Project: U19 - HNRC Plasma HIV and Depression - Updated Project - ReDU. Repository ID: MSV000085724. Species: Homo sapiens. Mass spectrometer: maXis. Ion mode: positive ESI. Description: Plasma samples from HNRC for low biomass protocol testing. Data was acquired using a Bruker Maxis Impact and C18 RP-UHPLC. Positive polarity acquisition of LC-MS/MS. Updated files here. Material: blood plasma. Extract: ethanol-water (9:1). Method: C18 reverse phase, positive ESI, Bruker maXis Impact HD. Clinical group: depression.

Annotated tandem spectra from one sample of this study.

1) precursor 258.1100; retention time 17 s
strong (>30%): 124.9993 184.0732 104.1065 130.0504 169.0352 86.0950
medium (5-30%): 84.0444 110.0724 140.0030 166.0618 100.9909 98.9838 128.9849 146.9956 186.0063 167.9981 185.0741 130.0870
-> The ion is C8H21NO6P+.
Peak assignments: 84.0444 = C4H6NO+ loss of C4H15O5P; 98.9838 = H4O4P+ loss of C8H17NO2; 104.1065 = C5H14NO+ loss of C3H7O5P; 124.9993 = C2H6O4P+ loss of C6H15NO2; 130.0504 = C5H8NO3+ loss of C3H13O3P; 130.0870 = C6H12NO2+ loss of C2H9O4P; 166.0618 = C5H13NO3P+ loss of C3H8O3; 184.0732 = C5H15NO4P+ loss of C3H6O2

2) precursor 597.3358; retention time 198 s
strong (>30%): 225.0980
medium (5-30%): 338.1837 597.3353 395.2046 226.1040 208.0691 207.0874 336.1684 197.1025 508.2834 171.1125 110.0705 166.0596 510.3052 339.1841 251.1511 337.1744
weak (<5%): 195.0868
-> C26H45N8O8+; most likely C26H44N8O8 as [M+H]+. No structure assigned.
Peak assignments: 110.0705 = C5H8N3+; 171.1125 = C8H15N2O2+; 207.0874 = C9H11N4O2+; 225.0980 = C9H13N4O3+; 336.1684 = C17H24N2O5+•; 338.1837 = C17H26N2O5+•; 597.3353 = precursor

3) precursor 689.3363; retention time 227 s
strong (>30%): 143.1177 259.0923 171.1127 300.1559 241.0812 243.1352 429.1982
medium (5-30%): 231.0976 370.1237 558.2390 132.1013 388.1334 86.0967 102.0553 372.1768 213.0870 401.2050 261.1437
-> C29H49N6O13+; most likely C29H48N6O13 as [M+H]+. No structure assigned.
Peak assignments: 86.0967 = C5H12N+; 102.0553 = C4H8NO2+; 132.1013 = C6H14NO2+; 143.1177 = C7H15N2O+; 171.1127 = C8H15N2O2+; 213.0870 = C9H13N2O4+; 231.0976 = C9H15N2O5+; 241.0812 = C10H13N2O5+; 243.1352 = C12H15N6+; 259.0923 = C10H15N2O6+; 261.1437 = C11H21N2O5+; 300.1559 = C13H22N3O5+; 372.1768 = C16H26N3O7+; 429.1982 = C18H29N4O8+; 558.2390 = C23H36N5O11+ loss of C6H13NO2

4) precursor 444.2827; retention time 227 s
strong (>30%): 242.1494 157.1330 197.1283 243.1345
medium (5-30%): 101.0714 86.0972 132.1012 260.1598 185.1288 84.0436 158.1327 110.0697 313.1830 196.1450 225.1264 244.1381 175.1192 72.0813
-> C20H38N5O6+; most likely C20H37N5O6 as [M+H]+. No structure assigned.
Peak assignments: 72.0813 = C4H10N+; 84.0436 = C4H6NO+; 86.0972 = C5H12N+; 101.0714 = C4H9N2O+; 132.1012 = C6H14NO2+; 157.1330 = C8H17N2O+; 175.1192 = C6H15N4O2+; 185.1288 = C9H17N2O2+; 196.1450 = C10H18N3O+; 197.1283 = C10H17N2O2+; 225.1264 = C16H17O+; 242.1494 = C11H20N3O3+; 243.1345 = C11H19N2O4+; 260.1598 = C11H22N3O4+ loss of C9H16N2O2

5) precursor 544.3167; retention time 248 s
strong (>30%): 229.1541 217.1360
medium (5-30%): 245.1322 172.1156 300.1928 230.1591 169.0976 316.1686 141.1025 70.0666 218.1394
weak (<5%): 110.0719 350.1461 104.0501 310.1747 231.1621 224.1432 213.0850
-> C25H46N5O6S+; most likely C25H45N5O6S as [M+H]+. No structure assigned.
Peak assignments: 141.1025 = C7H13N2O+; 169.0976 = C8H13N2O2+; 172.1156 = C9H18NS+; 217.1360 = C10H21N2OS+; 229.1541 = C11H21N2O3+; 316.1686 = C14H26N3O3S+

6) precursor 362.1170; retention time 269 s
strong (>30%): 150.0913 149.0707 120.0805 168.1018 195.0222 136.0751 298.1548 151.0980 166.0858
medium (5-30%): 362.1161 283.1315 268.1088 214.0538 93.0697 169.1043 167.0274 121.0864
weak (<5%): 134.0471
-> [M+H]+ of C17H19N3O4S. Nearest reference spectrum Omeprazole sulfone, COc1ccc2[nH]c(S(=O)(=O)Cc3ncc(C)c(OC)c3C)nc2c1; the fit is partial, so an isomer is as likely.
Peak assignments: 93.0697 = C7H9+; 120.0805 = C8H10N+; 136.0751 = C8H10NO+; 149.0707 = C8H9N2O+; 150.0913 = C9H12NO+; 166.0858 = C9H12NO2+ loss of C8H8N2O2S; 168.1018 = C9H14NO2+ loss of C8H6N2O2S; 214.0538 = C9H12NO3S+ loss of C8H8N2O; 283.1315 = C16H17N3O2+•; 298.1548 = C17H20N3O2+ loss of O2S; 362.1161 = precursor

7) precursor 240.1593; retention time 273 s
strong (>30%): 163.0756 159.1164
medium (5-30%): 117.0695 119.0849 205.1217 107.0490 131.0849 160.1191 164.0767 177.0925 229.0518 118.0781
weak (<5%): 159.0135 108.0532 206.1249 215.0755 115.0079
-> C13H18O3, [M+NH4]+: 2-Hydroxyibuprofen or an isomer (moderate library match). CC(C(=O)O)c1ccc(CC(C)(C)O)cc1.
Peak assignments: 107.0490 = C7H7O+ loss of C6H15NO2; 117.0695 = C9H9+ loss of C4H13NO3; 119.0849 = C9H11+ loss of C4H11NO3; 131.0849 = C10H11+ loss of C3H11NO3; 159.1164 = C12H15+ loss of CH7NO3; 163.0756 = C10H11O2+ loss of C3H11NO; 205.1217 = C13H17O2+ loss of H2O + NH3

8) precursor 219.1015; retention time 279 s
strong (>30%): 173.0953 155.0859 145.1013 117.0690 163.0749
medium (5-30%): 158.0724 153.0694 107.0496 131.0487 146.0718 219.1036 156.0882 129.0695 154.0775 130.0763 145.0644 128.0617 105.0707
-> C13H15O3+; most likely C13H14O3 as [M+H]+. No structure assigned.
Peak assignments: 105.0707 = C8H9+ loss of C5H6O3; 107.0496 = C7H7O+ loss of C6H8O2; 117.0690 = C9H9+ loss of C4H6O3; 128.0617 = C10H8+•; 129.0695 = C10H9+ loss of C3H6O3; 131.0487 = C9H7O+ loss of C4H8O2; 145.0644 = C10H9O+ loss of C3H6O2; 145.1013 = C11H13+ loss of C2H2O3; 146.0718 = C10H10O+•; 153.0694 = C12H9+ loss of CH6O3; 154.0775 = C12H10+•; 155.0859 = C12H11+ loss of CH2O2 + H2O; 158.0724 = C11H10O+•; 163.0749 = C10H11O2+ loss of C3H4O; 173.0953 = C12H13O+ loss of CH2O2; 219.1036 = precursor
Structure candidates for C13H14O3 [M+H]+, most likely first: 2-(2-methyl-3-oxo-1,2-dihydroinden-5-yl)propanoic acid, CC1Cc2ccc(C(C)C(=O)O)cc2C1=O, p=0.13; none of these, p=0.87

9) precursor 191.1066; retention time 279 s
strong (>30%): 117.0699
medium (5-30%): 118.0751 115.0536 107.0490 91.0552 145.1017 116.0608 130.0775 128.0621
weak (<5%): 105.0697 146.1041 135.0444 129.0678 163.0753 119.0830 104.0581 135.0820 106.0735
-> The ion is C12H15O2+.
Peak assignments: 105.0697 = C8H9+ loss of C4H6O2; 107.0490 = C7H7O+ loss of C5H8O; 115.0536 = C9H7+ loss of C3H8O2; 117.0699 = C9H9+ loss of C3H6O2; 135.0444 = C8H7O2+ loss of C4H8; 145.1017 = C11H13+ loss of CH2O2

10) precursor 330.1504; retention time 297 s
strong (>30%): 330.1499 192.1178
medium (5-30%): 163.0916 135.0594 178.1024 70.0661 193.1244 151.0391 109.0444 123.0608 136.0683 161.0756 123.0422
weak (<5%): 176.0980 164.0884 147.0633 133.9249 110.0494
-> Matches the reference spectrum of Paroxetine. Formula C19H20FNO3, ion [M+H]+, structure Fc1ccc(C2CCNCC2COc2ccc3c(c2)OCO3)cc1.
Peak assignments: 109.0444 = C7H6F+ fluorobenzyl; 123.0608 = C8H8F+; 135.0594 = C9H8F+ loss of C10H13NO3; 136.0683 = C9H9F+•; 151.0391 = C8H7O3+ (*COc1ccc2c(c1)OCO2); 161.0756 = C11H10F+ loss of C8H11NO3; 163.0916 = C11H12F+ loss of C8H9NO3; 178.1024 = C11H13FN+ (*C1CNCCC1c1ccc(F)cc1); 192.1178 = C12H15FN+ (*CC1CNCCC1c1ccc(F)cc1); 330.1499 = precursor

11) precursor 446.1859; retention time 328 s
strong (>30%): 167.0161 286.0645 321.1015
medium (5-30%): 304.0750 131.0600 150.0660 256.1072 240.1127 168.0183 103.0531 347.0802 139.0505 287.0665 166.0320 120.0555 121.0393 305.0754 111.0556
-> C21H28N5O4S+; most likely C21H27N5O4S as [M+H]+. No structure assigned. Class: Benzene and substituted derivatives.
Peak assignments: 111.0556 = C5H7N2O+; 120.0555 = C6H6N3+; 121.0393 = C6H5N2O+; 131.0600 = C8H7N2+; 139.0505 = C6H7N2O2+; 150.0660 = C7H8N3O+; 166.0320 = C8H8NOS+; 167.0161 = C8H7O2S+; 286.0645 = C14H12N3O2S+ loss of C7H16N2O2; 304.0750 = C14H14N3O3S+ loss of C7H14N2O; 321.1015 = C14H17N4O3S+ loss of C7H11NO; 347.0802 = C15H15N4O4S+ loss of C6H13N

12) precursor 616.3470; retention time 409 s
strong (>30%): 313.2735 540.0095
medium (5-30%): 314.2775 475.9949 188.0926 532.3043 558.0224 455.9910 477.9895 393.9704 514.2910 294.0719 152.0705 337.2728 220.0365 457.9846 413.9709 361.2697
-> C27H55NO12P+; most likely C27H54NO12P as [M+H]+. No structure assigned.
Peak assignments: 152.0705 = C8H10NO2+; 188.0926 = C8H14NO4+; 220.0365 = C7H11NO5P+; 313.2735 = C19H37O3+; 337.2728 = C21H37O3+; 514.2910 = C26H45NO7P+ loss of CH10O5; 532.3043 = C26H47NO8P+ loss of CH8O4
Structure candidates for C27H54NO12P [M+H]+, most likely first: CCCCCCCCCCCCCCCC(=O)OCC(O)COP(=O)(O)OCCNCC1(O)OCC(O)C(O)C1O, p=0.21; CCCCCCCCCCCCCCCC(=O)OC(CO)COP(=O)(O)OCCNCC1(O)OCC(O)C(O)C1O, p=0.13; none of these, p=0.66

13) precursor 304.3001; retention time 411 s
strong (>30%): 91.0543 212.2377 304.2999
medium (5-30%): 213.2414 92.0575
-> The ion is C21H38N+.
Peak assignments: 91.0543 = C7H7+; 212.2377 = C14H30N+ loss of C7H8; 304.2999 = precursor

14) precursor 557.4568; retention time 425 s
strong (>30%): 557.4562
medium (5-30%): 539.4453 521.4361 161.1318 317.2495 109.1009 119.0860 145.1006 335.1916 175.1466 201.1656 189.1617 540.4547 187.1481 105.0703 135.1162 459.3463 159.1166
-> The ion is C36H61O4+.
Peak assignments: 105.0703 = C8H9+; 109.1009 = C8H13+; 119.0860 = C9H11+; 135.1162 = C10H15+; 145.1006 = C11H13+; 159.1166 = C12H15+; 161.1318 = C12H17+; 187.1481 = C14H19+; 459.3463 = C29H47O4+ loss of C7H14; 521.4361 = C36H57O2+ loss of 2 H2O; 539.4453 = C36H59O3+ loss of H2O; 540.4547 = C36H60O3+•; 557.4562 = precursor

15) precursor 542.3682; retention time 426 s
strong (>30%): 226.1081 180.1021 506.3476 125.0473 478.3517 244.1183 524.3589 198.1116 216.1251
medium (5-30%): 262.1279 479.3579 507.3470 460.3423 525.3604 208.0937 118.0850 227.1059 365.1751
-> C29H52NO8+; most likely C29H51NO8 as [M+H]+. No structure assigned.
Peak assignments: 125.0473 = C6H7NO2+•; 180.1021 = C10H14NO2+; 198.1116 = C10H16NO3+; 226.1081 = C11H16NO4+; 227.1059 = C15H15O2+; 244.1183 = C11H18NO5+; 262.1279 = C11H20NO6+; 460.3423 = C28H46NO4+ loss of CH6O4; 478.3517 = C28H48NO5+ loss of CH2O2 + H2O; 506.3476 = C29H48NO6+ loss of 2 H2O; 524.3589 = C29H50NO7+ loss of H2O

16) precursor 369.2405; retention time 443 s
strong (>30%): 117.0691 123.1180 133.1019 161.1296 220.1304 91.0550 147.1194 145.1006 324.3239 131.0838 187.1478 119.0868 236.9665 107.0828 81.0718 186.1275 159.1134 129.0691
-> The ion is C22H34NaO3+.
Peak assignments: 91.0550 = C7H7+; 117.0691 = C9H9+; 129.0691 = C10H9+; 133.1019 = C10H13+; 145.1006 = C11H13+; 187.1478 = C14H19+ loss of C8H15NaO3
Structure candidates for C22H34O3 [M+Na]+, most likely first: 3Beta-Hydroxy-23,24-Bisnorchol-5-Enic Acid, CC(C(=O)O)C1CCC2C3CC=C4CC(O)CCC4(C)C3CCC12C, p=0.18; 7alpha-hydroxy-18-acetoxykaur-16-ene, C=C1CC23CC1CCC2C1(C)CCCC(C)(COC(C)=O)C1CC3O, p=0.06; none of these, p=0.76

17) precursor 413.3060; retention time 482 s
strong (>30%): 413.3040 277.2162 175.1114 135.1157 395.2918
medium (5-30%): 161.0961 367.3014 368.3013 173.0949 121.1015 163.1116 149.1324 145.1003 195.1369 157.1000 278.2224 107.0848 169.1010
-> C27H41O3+; most likely C27H40O3 as [M+H]+. No structure assigned. Class: Steroids and steroid derivatives.
Peak assignments: 107.0848 = C8H11+; 121.1015 = C9H13+; 145.1003 = C11H13+; 149.1324 = C11H17+; 161.0961 = C11H13O+; 163.1116 = C11H15O+; 169.1010 = C13H13+; 175.1114 = C12H15O+; 195.1369 = C12H19O2+; 277.2162 = C18H29O2+ loss of C9H12O; 413.3040 = precursor
Structure candidates for C27H40O3 [M+H]+, most likely first: CC(CCCC(C)C1CCC2C3C=CC4=CC(=O)CCC4(C)C3CCC12C)C(=O)O (in silico), p=0.15; COC(=O)CCCCC(C)C1CCC2C3C=CC4=CC(=O)CCC4(C)C3CCC12C, p=0.04; none of these, p=0.81

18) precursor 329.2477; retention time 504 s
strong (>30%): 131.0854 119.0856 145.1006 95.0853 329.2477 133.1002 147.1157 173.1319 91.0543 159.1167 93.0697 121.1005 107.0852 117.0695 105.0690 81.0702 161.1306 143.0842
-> The ion is C22H33O2+.
Peak assignments: 81.0702 = C6H9+; 91.0543 = C7H7+; 93.0697 = C7H9+; 95.0853 = C7H11+; 105.0690 = C8H9+; 107.0852 = C8H11+; 117.0695 = C9H9+; 119.0856 = C9H11+; 121.1005 = C9H13+; 131.0854 = C10H11+ loss of C12H22O2; 133.1002 = C10H13+ loss of C12H20O2; 145.1006 = C11H13+ loss of C11H20O2; 159.1167 = C12H15+ loss of C10H18O2; 173.1319 = C13H17+ loss of C9H16O2; 329.2477 = precursor
